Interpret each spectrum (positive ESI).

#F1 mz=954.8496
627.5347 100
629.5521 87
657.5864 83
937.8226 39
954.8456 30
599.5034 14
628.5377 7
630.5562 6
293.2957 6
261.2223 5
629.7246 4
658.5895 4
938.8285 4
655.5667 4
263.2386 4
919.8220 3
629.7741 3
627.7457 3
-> The ion is C61H112NO6+. Likely class: Glycerolipids. Estimated probability 0.99. Retention 11.0 min.
Peak formulas, by exact mass: 599.5034 C39H67O4+; 627.5347 C41H71O4+; 937.8226 C61H109O6+; 954.8456 precursor

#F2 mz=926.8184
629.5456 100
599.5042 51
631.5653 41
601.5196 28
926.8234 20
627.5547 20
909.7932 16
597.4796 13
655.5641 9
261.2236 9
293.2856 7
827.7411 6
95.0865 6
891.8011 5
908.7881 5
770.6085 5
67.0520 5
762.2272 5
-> Lipid: TG 56:5 (C59H104O6, [M+NH4]+). Retention 11.1 min.
Peak formulas, by exact mass: 599.5042 C39H67O4+; 601.5196 C39H69O4+; 627.5547 C38H75O6+; 631.5653 C41H75O4+; 655.5641 C43H75O4+; 926.8234 precursor

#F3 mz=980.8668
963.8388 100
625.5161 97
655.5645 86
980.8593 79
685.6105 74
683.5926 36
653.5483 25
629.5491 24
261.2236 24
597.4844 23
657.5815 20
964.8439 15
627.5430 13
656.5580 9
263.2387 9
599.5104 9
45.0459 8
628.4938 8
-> Lipid: TG 60:6 (C63H110O6, [M+NH4]+). Retention 11.1 min.
Peak formulas, by exact mass: 597.4844 C39H65O4+; 625.5161 C41H69O4+; 628.4938 C39H66NO5+; 629.5491 C41H73O4+; 653.5483 C43H73O4+; 655.5645 C43H75O4+; 656.5580 C42H74NO4+; 657.5815 C43H77O4+; 683.5926 C45H79O4+; 685.6105 C45H81O4+; 963.8388 C63H111O6+; 980.8593 precursor

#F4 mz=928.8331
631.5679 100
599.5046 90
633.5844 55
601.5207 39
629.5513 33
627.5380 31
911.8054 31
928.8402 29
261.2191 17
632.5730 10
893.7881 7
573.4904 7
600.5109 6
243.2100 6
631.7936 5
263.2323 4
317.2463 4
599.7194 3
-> triacylglycerol; TG 56:4; C59H106O6; [M+NH4]+. Retention 11.1 min.
Peak formulas, by exact mass: 243.2100 C18H27+; 599.5046 C39H67O4+; 629.5513 C41H73O4+; 911.8054 C59H107O6+; 928.8402 precursor

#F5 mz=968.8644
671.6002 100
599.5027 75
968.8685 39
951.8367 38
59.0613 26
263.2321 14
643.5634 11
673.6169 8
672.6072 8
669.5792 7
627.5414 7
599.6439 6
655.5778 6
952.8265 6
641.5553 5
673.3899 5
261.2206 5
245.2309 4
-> Level 3: TG 59:5 | C62H110O6 | [M+NH4]+. Retention 11.2 min.
Peak formulas, by exact mass: 261.2206 C18H29O+; 599.5027 C39H67O4+; 643.5634 C42H75O4+; 669.5792 C44H77O4+; 951.8367 C62H111O6+; 952.8265 C61H110NO6+; 968.8685 precursor

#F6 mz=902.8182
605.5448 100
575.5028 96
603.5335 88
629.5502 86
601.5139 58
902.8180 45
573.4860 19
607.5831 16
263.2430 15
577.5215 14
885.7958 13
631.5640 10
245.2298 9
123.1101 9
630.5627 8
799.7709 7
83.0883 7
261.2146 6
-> [M+NH4]+ of TG 54:3, C57H104O6 (rule-based lipid annotation). Retention 11.2 min.
Peak formulas, by exact mass: 573.4860 C37H65O4+; 575.5028 C37H67O4+; 603.5335 C39H71O4+; 629.5502 C41H73O4+; 630.5627 C37H76NO6+; 631.5640 C41H75O4+; 799.7709 C50H103O6+; 902.8180 precursor

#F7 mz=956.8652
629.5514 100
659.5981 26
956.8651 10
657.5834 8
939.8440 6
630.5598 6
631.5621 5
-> Level 3: TG 58:4 | C61H110O6 | [M+NH4]+. Retention 11.3 min.
Peak formulas, by exact mass: 629.5514 C41H73O4+; 631.5621 C41H75O4+; 659.5981 C43H79O4+; 956.8651 precursor

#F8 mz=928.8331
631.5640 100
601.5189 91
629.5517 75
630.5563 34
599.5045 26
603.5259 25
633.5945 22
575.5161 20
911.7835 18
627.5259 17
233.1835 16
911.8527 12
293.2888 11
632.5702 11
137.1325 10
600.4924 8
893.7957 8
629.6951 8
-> [M+NH4]+ of TG 56:4, C59H106O6 (rule-based lipid annotation). Retention 11.4 min.
Peak formulas, by exact mass: 137.1325 C10H17+; 599.5045 C39H67O4+; 601.5189 C39H69O4+; 629.5517 C41H73O4+; 629.6951 C45H89+; 631.5640 C41H75O4+; 893.7957 C59H105O5+

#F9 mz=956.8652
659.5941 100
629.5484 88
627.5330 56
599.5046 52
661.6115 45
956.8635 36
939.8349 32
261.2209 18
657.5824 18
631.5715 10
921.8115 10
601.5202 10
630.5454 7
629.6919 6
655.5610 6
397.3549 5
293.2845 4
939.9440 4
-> Lipid: TG 58:4 (C61H110O6, [M+NH4]+). Retention 11.5 min.
Peak formulas, by exact mass: 261.2209 C18H29O+; 293.2845 C20H37O+; 599.5046 C39H67O4+; 601.5202 C39H69O4+; 627.5330 C41H71O4+; 629.5484 C41H73O4+; 629.6919 C45H89+; 630.5454 C40H72NO4+; 657.5824 C43H77O4+; 659.5941 C43H79O4+; 661.6115 C43H81O4+; 939.8349 C61H111O6+; 956.8635 precursor

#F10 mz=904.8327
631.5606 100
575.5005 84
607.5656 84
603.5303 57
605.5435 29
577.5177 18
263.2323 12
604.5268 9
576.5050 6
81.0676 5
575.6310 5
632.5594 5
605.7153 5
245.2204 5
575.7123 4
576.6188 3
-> Lipid: TG 54:2 (C57H106O6, [M+NH4]+). Retention 11.5 min.
Peak formulas, by exact mass: 575.5005 C37H67O4+; 577.5177 C37H69O4+; 604.5268 C38H70NO4+; 607.5656 C39H75O4+; 632.5594 C40H74NO4+

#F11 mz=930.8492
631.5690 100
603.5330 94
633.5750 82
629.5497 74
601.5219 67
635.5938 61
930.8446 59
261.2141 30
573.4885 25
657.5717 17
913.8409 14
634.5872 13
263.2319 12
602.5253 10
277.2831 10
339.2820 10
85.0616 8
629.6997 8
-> Lipid: TG 56:3 (C59H108O6, [M+NH4]+). Retention 11.6 min.
Peak formulas, by exact mass: 573.4885 C37H65O4+; 603.5330 C39H71O4+; 629.5497 C41H73O4+; 635.5938 C41H79O4+; 913.8409 C59H111NO5+•; 930.8446 precursor

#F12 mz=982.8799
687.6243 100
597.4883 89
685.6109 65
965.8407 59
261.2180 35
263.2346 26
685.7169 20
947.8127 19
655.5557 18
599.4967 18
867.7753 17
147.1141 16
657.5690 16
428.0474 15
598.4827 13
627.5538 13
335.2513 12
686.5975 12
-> The ion is C63H116NO6+. Likely class: Glycerolipids. Estimated probability 1.00. Retention 11.6 min.
Peak formulas, by exact mass: 597.4883 C39H65O4+; 598.4827 C38H64NO4+; 627.5538 C38H75O6+; 657.5690 C42H75NO4+•; 685.6109 C45H81O4+; 687.6243 C45H83O4+; 867.7753 C57H103O5+

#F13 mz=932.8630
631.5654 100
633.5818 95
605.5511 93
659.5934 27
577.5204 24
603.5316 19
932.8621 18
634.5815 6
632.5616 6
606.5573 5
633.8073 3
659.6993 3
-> Lipid: TG 56:2 (C59H110O6, [M+NH4]+). Only the total of carbons and double bonds is known. Retention 11.7 min.
Peak formulas, by exact mass: 577.5204 C37H69O4+; 603.5316 C39H71O4+; 605.5511 C39H73O4+; 631.5654 C41H75O4+; 632.5616 C40H74NO4+; 633.5818 C41H77O4+; 659.5934 C43H79O4+; 932.8621 precursor

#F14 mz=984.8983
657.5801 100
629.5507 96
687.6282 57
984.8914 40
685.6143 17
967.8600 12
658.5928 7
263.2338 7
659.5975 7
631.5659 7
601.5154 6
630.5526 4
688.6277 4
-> Level 3: TG 60:4 | C63H114O6 | [M+NH4]+. Retention 11.7 min.
Peak formulas, by exact mass: 601.5154 C39H69O4+; 629.5507 C41H73O4+; 631.5659 C41H75O4+; 657.5801 C43H77O4+; 659.5975 C43H79O4+; 685.6143 C45H81O4+; 687.6282 C45H83O4+; 984.8914 precursor

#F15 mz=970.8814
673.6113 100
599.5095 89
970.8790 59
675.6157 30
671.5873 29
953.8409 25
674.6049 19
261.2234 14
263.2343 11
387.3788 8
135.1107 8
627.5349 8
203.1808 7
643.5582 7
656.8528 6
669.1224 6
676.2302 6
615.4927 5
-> The ion is C62H116NO6+. Likely class: Glycerolipids. Estimated probability 1.00. Retention 11.7 min.
Peak formulas, by exact mass: 627.5349 C41H71O4+; 673.6113 C44H81O4+; 674.6049 C43H80NO4+; 970.8790 precursor

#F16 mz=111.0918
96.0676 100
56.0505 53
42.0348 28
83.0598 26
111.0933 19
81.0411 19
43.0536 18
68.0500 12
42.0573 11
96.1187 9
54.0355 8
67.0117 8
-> The ion is C6H11N2+. Estimated probability 1.00. Retention 11.8 min.
Peak formulas, by exact mass: 43.0536 C3H7+; 68.0500 C4H6N+; 83.0598 C4H7N2+

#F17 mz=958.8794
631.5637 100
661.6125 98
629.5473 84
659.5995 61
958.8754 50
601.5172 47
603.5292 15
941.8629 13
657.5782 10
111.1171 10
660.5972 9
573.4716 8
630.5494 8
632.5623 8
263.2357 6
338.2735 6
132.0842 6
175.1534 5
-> Lipid: TG 58:3 (C61H112O6, [M+NH4]+). Retention 11.8 min.
Peak formulas, by exact mass: 111.1171 C8H15+; 263.2357 C18H31O+; 601.5172 C39H69O4+; 629.5473 C41H73O4+; 631.5637 C41H75O4+; 632.5623 C40H74NO4+; 657.5782 C43H77O4+; 661.6125 C43H81O4+; 958.8754 precursor

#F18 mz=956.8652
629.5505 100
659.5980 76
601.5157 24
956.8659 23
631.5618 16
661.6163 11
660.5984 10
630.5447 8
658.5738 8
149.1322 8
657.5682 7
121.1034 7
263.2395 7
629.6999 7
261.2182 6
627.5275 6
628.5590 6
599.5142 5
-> [M+NH4]+ of TG 58:4, C61H110O6 (rule-based lipid annotation). Retention 11.8 min.
Peak formulas, by exact mass: 149.1322 C11H17+; 601.5157 C39H69O4+; 629.5505 C41H73O4+; 630.5447 C40H72NO4+; 631.5618 C41H75O4+; 658.5738 C42H76NO4+; 659.5980 C43H79O4+; 956.8659 precursor

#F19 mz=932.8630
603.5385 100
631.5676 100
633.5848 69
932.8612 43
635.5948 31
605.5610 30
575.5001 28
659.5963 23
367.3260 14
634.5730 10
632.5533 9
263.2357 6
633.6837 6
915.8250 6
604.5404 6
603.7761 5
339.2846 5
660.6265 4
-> [M+NH4]+ of TG 56:2, C59H110O6 (rule-based lipid annotation). Retention 11.8 min.
Peak formulas, by exact mass: 263.2357 C18H31O+; 575.5001 C37H67O4+; 631.5676 C41H75O4+; 634.5730 C40H76NO4+; 635.5948 C41H79O4+; 659.5963 C43H79O4+; 660.6265 C43H82NO3+; 932.8612 precursor

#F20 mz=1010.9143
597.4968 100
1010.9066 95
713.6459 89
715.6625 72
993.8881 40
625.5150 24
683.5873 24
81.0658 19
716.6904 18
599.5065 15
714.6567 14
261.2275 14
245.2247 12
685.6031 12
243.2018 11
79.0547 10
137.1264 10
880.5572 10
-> The ion is C65H120NO6+. Estimated probability 0.98. Retention 11.9 min.
Peak formulas, by exact mass: 79.0547 C6H7+; 245.2247 C18H29+; 625.5150 C41H69O4+; 713.6459 C47H85O4+; 714.6567 C43H88NO6+; 716.6904 C47H90NO3+; 1010.9066 precursor

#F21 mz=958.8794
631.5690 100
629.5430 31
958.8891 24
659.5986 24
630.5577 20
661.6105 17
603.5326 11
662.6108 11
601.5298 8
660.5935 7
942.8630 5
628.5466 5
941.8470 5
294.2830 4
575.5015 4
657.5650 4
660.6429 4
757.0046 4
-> Lipid: TG 58:3 (C61H112O6, [M+NH4]+). Retention 12.0 min.
Peak formulas, by exact mass: 575.5015 C37H67O4+; 603.5326 C39H71O4+; 630.5577 C41H74O4+•; 659.5986 C43H79O4+; 660.5935 C42H78NO4+; 661.6105 C43H81O4+; 941.8470 C61H113O6+; 958.8891 precursor

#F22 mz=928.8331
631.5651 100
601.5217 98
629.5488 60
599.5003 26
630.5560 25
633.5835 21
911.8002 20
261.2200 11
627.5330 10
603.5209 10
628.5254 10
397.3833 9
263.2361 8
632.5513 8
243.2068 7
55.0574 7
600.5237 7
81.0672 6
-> Level 3: TG 56:4 | C59H106O6 | [M+NH4]+. Retention 12.1 min.
Peak formulas, by exact mass: 261.2200 C18H29O+; 263.2361 C18H31O+; 397.3833 C29H49+; 599.5003 C39H67O4+; 603.5209 C38H69NO4+•; 627.5330 C41H71O4+; 629.5488 C41H73O4+; 630.5560 C41H74O4+•; 631.5651 C41H75O4+; 911.8002 C59H107O6+

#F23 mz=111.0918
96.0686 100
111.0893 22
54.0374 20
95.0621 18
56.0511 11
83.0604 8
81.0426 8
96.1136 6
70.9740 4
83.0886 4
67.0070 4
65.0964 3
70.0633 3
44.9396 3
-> The ion is C6H11N2+. Estimated probability 1.00. Retention 12.1 min.
Peak formulas, by exact mass: 83.0604 C4H7N2+

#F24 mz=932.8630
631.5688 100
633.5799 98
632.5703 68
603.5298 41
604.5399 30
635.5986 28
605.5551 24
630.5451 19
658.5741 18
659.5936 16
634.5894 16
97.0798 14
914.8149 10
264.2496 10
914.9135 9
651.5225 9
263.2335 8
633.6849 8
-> [M+NH4]+ of TG 56:2, C59H110O6 (rule-based lipid annotation). Retention 12.2 min.
Peak formulas, by exact mass: 604.5399 C39H72O4+•; 632.5703 C41H76O4+•; 633.5799 C41H77O4+; 635.5986 C41H79O4+; 659.5936 C43H79O4+

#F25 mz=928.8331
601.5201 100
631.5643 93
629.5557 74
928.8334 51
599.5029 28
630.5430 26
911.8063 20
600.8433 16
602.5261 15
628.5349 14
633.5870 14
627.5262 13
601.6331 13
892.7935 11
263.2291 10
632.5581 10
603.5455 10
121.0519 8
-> The ion is C59H110NO6+. Likely class: Glycerolipids. Estimated probability 1.00. Retention 12.3 min.
Peak formulas, by exact mass: 599.5029 C39H67O4+; 601.5201 C39H69O4+; 630.5430 C40H72NO4+; 631.5643 C41H75O4+; 632.5581 C40H74NO4+; 911.8063 C59H107O6+; 928.8334 precursor

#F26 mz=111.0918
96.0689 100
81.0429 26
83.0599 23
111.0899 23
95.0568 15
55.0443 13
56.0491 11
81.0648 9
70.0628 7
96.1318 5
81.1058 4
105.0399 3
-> The ion is C6H11N2+. Estimated probability 1.00. Retention 12.3 min.
Peak formulas, by exact mass: 56.0491 C3H6N+; 83.0599 C4H7N2+

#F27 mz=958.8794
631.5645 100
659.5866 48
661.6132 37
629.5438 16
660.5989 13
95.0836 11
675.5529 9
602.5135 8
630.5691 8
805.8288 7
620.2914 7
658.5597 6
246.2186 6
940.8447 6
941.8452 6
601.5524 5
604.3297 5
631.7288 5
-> Likely formula C61H112O6 ([M+NH4]+, ion C61H116NO6+). Likely class: Glycerolipids. Estimated probability 0.99. Retention 12.3 min.
Peak formulas, by exact mass: 601.5524 C40H73O3+; 602.5135 C38H68NO4+; 631.5645 C41H75O4+; 661.6132 C43H81O4+; 675.5529 C42H75O6+

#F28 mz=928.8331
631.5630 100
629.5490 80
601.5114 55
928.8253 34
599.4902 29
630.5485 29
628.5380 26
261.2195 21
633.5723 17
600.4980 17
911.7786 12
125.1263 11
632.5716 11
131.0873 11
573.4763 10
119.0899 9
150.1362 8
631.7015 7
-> The ion is C59H110NO6+. Estimated probability 1.00. Retention 12.4 min.
Peak formulas, by exact mass: 599.4902 C38H65NO4+•; 600.4980 C38H66NO4+; 629.5490 C41H73O4+; 631.5630 C41H75O4+; 632.5716 C41H76O4+•; 928.8253 precursor

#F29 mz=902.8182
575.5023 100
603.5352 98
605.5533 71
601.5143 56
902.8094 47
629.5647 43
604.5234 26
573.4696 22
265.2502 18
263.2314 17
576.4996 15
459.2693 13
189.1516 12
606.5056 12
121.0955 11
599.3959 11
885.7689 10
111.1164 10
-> Level 3: TG 54:3 | C57H104O6 | [M+NH4]+. Retention 12.4 min.
Peak formulas, by exact mass: 111.1164 C8H15+; 189.1516 C13H19N+•; 575.5023 C37H67O4+; 576.4996 C36H66NO4+; 603.5352 C39H71O4+; 606.5056 C37H68NO5+; 902.8094 precursor

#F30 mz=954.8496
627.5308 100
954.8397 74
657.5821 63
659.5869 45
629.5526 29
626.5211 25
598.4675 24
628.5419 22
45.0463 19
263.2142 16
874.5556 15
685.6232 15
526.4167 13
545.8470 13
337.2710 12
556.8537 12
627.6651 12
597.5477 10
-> triacylglycerol; TG 58:5; C61H108O6; [M+NH4]+. Retention 12.6 min.
Peak formulas, by exact mass: 597.5477 C40H71NO2+•; 627.5308 C41H71O4+; 628.5419 C41H72O4+•; 657.5821 C43H77O4+; 954.8397 precursor

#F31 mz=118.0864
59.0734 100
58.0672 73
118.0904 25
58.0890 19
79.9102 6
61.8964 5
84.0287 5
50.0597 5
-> The ion is C5H12NO2+. Estimated probability 1.00. Retention 13.6 min.

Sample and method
Source: Arabidopsis thaliana
Genotype: transgenic line 133 (introduced gene)
Method: Q-TOF positive MS/MS
Project: Metabolomics Workbench ST000320 - GNPS - Single treatment gene impact on Arabidopsis metabolites
